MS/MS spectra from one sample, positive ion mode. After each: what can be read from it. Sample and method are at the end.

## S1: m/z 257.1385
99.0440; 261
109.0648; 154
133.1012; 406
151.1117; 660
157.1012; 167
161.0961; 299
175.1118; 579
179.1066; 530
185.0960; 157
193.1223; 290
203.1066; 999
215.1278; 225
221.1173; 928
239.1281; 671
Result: Fragment formulas: 221.1173 C13H17O3+, 203.1066 C13H15O2+. Composition C13H21O5+; not identified further. (p = 1.00). Retention 4.6 min.

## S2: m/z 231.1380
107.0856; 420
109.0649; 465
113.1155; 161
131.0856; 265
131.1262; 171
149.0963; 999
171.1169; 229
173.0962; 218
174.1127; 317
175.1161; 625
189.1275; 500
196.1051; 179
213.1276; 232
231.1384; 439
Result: Peaks explained: 213.1276 C15H17O+, 189.1275 C13H17O+, 171.1169 C13H15+, 131.0856 C10H11+, 109.0649 C7H9O+, 107.0856 C8H11+. Composition C15H19O2+; not identified further. (p = 0.99). Retention 4.7 min.

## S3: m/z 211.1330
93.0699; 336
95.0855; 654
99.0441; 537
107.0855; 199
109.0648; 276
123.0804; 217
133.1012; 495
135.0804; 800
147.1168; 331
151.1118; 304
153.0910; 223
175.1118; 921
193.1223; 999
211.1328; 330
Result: Peaks explained: 193.1223 C12H17O2+, 175.1118 C12H15O+, 99.0441 C5H7O2+, 95.0855 C7H11+. Composition C12H19O3+; not identified further. (p = 1.00). Retention 4.7 min.

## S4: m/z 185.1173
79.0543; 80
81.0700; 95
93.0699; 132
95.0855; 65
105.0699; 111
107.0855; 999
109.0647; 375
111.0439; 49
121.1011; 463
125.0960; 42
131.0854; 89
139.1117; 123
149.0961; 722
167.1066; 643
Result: Assigned ions: 109.0647 C7H9O+, 107.0855 C8H11+. Level 3: related to the [M+H]+ ion of Loliolide, CC1(C)CC(O)CC2(C)OC(=O)C=C12, with -C (-12.0000 Da). Likely C10H16O3, observed as [M+H]+. The formula is firmer than the structure. Retention 4.7 min.

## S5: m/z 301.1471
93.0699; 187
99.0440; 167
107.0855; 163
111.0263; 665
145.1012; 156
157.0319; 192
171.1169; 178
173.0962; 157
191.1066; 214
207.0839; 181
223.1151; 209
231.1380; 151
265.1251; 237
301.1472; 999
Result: Fragments: 265.1251 C15H21O2S+, 111.0263 C6H7S+. Precursor ion composition C15H25O4S+; no structure assigned. Retention 4.8 min.

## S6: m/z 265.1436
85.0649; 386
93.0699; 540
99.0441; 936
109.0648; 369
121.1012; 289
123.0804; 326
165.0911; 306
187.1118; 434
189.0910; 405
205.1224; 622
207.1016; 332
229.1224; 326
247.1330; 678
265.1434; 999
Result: Peaks explained: 247.1330 C15H19O3+, 99.0441 C5H7O2+. Composition C15H21O4+; not identified further. (p = 1.00). Retention 4.8 min.

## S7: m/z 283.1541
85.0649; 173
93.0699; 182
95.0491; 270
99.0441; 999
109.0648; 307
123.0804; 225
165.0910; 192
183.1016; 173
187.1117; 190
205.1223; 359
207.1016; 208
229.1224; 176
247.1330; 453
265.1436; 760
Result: Fragment formulas: 265.1436 C15H21O4+, 99.0441 C5H7O2+. Composition C15H23O5+; not identified further. (p = 1.00). Retention 4.6 min.

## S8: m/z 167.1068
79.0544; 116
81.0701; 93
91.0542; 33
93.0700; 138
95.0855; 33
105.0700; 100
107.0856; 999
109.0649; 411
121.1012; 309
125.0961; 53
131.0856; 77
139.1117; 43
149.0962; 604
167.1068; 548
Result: Assigned ions: 109.0649 C7H9O+, 107.0856 C8H11+. Composition C10H15O2+; not identified further. Possibly formed in the source. (p = 1.00). Retention 4.8 min.

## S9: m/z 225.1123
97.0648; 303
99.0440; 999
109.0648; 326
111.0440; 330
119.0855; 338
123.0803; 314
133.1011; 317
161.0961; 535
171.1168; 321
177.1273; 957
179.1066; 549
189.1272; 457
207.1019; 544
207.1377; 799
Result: Main product ions: 179.1066 C11H15O2+, 99.0440 C5H7O2+. Composition C12H17O4+; not identified further. (p = 1.00). Retention 4.8 min.

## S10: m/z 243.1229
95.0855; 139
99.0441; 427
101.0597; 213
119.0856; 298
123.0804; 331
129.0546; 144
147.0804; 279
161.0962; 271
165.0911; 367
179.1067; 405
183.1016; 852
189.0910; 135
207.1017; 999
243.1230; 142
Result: Fragments: 207.1017 C12H15O3+, 183.1016 C10H15O3+, 99.0441 C5H7O2+. Composition C12H19O5+; not identified further. (p = 1.00). Retention 4.8 min.

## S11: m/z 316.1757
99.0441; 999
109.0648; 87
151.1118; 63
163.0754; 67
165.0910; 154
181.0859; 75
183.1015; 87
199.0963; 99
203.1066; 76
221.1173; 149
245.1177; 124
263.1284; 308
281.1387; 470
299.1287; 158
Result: Fragments: 281.1387 C15H21O5+, 263.1284 C15H19O4+, 99.0441 C5H7O2+. Ion C15H26NO6+, likely [M+NH4]+ of C15H22O6; structure open. (p = 0.98). Retention 4.7 min.

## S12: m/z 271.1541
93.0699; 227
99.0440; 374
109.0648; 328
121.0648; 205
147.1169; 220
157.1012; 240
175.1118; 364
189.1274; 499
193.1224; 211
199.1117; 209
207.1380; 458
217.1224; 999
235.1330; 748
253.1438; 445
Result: Peaks explained: 235.1330 C14H19O3+, 217.1224 C14H17O2+, 189.1274 C13H17O+. Composition C14H23O5+; not identified further. (p = 1.00). Retention 4.6 min.

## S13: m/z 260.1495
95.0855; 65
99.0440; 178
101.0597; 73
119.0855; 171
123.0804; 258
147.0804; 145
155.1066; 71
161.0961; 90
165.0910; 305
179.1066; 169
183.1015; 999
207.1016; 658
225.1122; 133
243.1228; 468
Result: Main product ions: 243.1228 C12H19O5+, 207.1016 C12H15O3+, 183.1015 C10H15O3+, 99.0440 C5H7O2+. Ion C12H22NO5+, likely [M+NH4]+ of C12H18O5; structure open. (p = 0.98). Retention 4.8 min.
Chance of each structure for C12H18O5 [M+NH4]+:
9% O=C(O)CC1CCC2OC3CC2(CCC3O)O1
4% 8-hydroxy-2,7-dimethyldeca-2,4-dienedioic acid, CC(=CC=CCC(C)C(O)CC(=O)O)C(=O)O
87% other

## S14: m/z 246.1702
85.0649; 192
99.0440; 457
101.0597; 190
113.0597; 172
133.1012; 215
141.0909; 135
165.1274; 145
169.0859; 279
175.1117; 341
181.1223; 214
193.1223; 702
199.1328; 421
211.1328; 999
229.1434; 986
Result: Composition C12H24NO4+; not identified further. (p = 1.00). Retention 4.8 min.

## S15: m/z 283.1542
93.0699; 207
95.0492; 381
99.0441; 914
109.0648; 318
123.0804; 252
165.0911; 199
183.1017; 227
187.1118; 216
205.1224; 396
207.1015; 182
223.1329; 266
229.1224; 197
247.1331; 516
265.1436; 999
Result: Fragments: 265.1436 C15H21O4+, 247.1331 C15H19O3+, 205.1224 C13H17O2+, 99.0441 C5H7O2+. Composition C15H23O5+; not identified further. (p = 1.00). Retention 4.8 min.

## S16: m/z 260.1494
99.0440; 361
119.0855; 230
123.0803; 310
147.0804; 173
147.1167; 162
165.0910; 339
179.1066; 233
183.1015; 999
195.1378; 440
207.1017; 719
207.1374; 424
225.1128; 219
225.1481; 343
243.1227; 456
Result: Main product ions: 207.1017 C12H15O3+, 183.1015 C10H15O3+. Composition C12H22NO5+; not identified further. (p = 1.00). Retention 4.7 min.

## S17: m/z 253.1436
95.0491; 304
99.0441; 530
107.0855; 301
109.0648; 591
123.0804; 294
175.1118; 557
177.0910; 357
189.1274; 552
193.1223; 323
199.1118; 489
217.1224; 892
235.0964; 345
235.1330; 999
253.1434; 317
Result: Composition C14H21O4+; not identified further. (p = 1.00). Retention 4.6 min.

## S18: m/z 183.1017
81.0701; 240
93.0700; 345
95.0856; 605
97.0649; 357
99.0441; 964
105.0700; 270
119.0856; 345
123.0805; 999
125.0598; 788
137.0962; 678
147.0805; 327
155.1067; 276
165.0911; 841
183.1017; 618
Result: Composition C10H15O3+; not identified further. (p = 1.00). Retention 4.8 min.

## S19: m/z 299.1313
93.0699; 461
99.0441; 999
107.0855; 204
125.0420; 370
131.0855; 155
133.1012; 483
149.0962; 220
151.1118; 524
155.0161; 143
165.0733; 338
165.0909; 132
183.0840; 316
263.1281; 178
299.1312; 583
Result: Main product ions: 151.1118 C10H15O+, 125.0420 C7H9S+, 99.0441 C5H7O2+, 93.0699 C7H9+. Composition C15H23O4S+; not identified further. (p = 0.97). Retention 4.7 min.

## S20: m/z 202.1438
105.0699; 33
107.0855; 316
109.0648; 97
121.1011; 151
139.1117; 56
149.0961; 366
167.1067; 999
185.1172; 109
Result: Peaks explained: 185.1172 C10H17O3+, 139.1117 C9H15O+, 109.0648 C7H9O+, 107.0855 C8H11+. Ion C10H20NO3+, likely [M+NH4]+ of C10H16O3; structure open. Likely class: Lactones. (p = 0.99). Retention 4.8 min.
Chance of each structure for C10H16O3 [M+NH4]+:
17% CC(=O)CCCCC1CCC(=O)O1 (in silico)
3% CC(=O)CCC1CC(=O)OC1(C)C
3% 6,6-dimethyl-5-(2-oxopropyl)oxan-2-one, CC(=O)CC1CCC(=O)OC1(C)C
77% other

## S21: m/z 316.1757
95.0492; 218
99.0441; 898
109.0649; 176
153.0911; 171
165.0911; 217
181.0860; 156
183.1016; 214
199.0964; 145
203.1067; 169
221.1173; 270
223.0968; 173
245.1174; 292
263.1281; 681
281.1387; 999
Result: Main product ions: 281.1387 C15H21O5+, 263.1281 C15H19O4+, 245.1174 C15H17O3+, 99.0441 C5H7O2+. Ion C15H26NO6+, likely [M+NH4]+ of C15H22O6; structure open. (p = 0.98). Retention 4.8 min.

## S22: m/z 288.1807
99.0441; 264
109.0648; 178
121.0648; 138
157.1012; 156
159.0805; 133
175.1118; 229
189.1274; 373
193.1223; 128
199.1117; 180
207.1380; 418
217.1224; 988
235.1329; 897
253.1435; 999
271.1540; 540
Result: Peaks explained: 253.1435 C14H21O4+, 217.1224 C14H17O2+. Ion C14H26NO5+, likely [M+NH4]+ of C14H22O5; structure open. (p = 1.00). Retention 4.7 min.

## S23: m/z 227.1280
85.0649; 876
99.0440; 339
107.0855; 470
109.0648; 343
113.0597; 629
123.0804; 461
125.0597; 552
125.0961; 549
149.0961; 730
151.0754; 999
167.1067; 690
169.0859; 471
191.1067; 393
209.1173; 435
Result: Fragments: 169.0859 C9H13O3+, 151.0754 C9H11O2+, 113.0597 C6H9O2+, 85.0649 C5H9O+. Composition C12H19O4+; not identified further. (p = 1.00). Retention 4.7 min.

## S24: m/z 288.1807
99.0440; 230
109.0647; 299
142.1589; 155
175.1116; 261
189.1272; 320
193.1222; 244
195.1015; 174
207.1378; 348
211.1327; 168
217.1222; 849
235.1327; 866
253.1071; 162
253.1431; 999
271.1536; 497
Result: Fragment formulas: 253.1431 C14H21O4+, 235.1327 C14H19O3+, 217.1222 C14H17O2+. Composition C14H26NO5+; not identified further. (p = 1.00). Retention 4.6 min.

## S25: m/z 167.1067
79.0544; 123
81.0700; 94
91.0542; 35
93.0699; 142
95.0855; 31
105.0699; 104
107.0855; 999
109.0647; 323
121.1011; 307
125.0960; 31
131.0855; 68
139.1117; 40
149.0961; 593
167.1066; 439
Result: Assigned ions: 109.0647 C7H9O+, 107.0855 C8H11+, 105.0699 C8H9+, 93.0699 C7H9+, 81.0700 C6H9+, 79.0544 C6H7+. Composition C10H15O2+; not identified further. Possibly formed in the source. (p = 1.00). Retention 4.7 min.

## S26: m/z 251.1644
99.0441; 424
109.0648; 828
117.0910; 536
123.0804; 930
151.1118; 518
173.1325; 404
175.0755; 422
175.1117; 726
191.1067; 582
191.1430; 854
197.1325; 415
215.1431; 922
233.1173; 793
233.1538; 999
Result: Assigned ions: 233.1538 C15H21O2+, 215.1431 C15H19O+, 191.1430 C13H19O+, 109.0648 C7H9O+. Composition C15H23O3+; not identified further. (p = 1.00). Retention 4.8 min.

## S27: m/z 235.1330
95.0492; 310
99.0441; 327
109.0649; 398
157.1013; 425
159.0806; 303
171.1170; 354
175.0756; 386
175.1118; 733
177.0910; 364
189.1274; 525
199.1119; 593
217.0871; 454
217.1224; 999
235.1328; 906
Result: Main product ions: 217.1224 C14H17O2+, 199.1119 C14H15O+, 175.1118 C12H15O+. Composition C14H19O3+; not identified further. (p = 1.00). Retention 4.7 min.

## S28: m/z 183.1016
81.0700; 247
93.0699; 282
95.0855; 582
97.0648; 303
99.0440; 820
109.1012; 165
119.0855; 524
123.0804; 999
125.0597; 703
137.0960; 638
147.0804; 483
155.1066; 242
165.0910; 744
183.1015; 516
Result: Assigned ions: 147.0804 C10H11O+, 119.0855 C9H11+, 99.0440 C5H7O2+, 97.0648 C6H9O+, 95.0855 C7H11+, 93.0699 C7H9+. Composition C10H15O3+; not identified further. (p = 1.00). Retention 4.7 min.

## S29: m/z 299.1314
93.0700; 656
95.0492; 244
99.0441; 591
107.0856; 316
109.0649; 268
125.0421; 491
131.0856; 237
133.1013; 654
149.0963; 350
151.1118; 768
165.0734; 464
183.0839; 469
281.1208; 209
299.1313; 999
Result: Fragments: 151.1118 C10H15O+, 125.0421 C7H9S+, 99.0441 C5H7O2+, 93.0700 C7H9+. Composition C15H23O4S+; not identified further. (p = 0.97). Retention 4.8 min.

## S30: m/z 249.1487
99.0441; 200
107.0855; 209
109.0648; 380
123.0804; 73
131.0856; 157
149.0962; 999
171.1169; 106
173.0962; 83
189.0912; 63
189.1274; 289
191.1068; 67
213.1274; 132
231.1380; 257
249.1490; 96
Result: Peaks explained: 231.1380 C15H19O2+, 189.1274 C13H17O+, 109.0648 C7H9O+. Composition C15H21O3+; not identified further. (p = 1.00). Retention 4.7 min.

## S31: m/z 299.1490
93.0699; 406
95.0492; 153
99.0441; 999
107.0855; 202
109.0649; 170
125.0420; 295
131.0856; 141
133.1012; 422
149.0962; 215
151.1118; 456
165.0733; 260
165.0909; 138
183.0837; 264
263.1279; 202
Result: Main product ions: 151.1118 C10H15O+, 107.0855 C8H11+, 99.0441 C5H7O2+, 93.0699 C7H9+. Ion C15H23O6+, likely [M+H]+ of C15H22O6; structure open. (p = 0.85). Retention 4.7 min.

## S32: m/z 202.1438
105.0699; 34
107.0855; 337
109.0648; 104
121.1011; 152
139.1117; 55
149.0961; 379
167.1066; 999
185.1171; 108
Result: Peaks explained: 185.1171 C10H17O3+, 139.1117 C9H15O+, 109.0648 C7H9O+, 107.0855 C8H11+. Ion C10H20NO3+, likely [M+NH4]+ of C10H16O3; structure open. Likely class: Lactones. (p = 0.99). Retention 4.7 min.
Chance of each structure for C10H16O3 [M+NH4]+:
17% CC(=O)CCCCC1CCC(=O)O1 (in silico)
3% CC(=O)CCC1CC(=O)OC1(C)C
3% 6,6-dimethyl-5-(2-oxopropyl)oxan-2-one, CC(=O)CC1CCC(=O)OC1(C)C
77% other

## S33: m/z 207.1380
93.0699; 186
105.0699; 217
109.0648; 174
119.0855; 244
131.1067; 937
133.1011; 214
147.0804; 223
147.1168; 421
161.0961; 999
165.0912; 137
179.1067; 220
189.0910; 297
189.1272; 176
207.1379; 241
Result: Assigned ions: 161.0961 C11H13O+, 147.1168 C11H15+, 131.1067 C7H15O2+. Composition C13H19O2+; not identified further. (p = 1.00). Retention 4.7 min.

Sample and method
Source given for the study: environmental samples
Mass spectrometer: Q Exactive
Preparation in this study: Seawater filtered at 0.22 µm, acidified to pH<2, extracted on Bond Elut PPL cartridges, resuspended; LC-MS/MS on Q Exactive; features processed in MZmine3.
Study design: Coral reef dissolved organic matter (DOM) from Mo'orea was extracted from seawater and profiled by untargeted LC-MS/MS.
Material: seawater DOM (PPL extract)
Setting: coral reef, Mo'orea
Method: Q Exactive LC-MS/MS, PPL extract
Study: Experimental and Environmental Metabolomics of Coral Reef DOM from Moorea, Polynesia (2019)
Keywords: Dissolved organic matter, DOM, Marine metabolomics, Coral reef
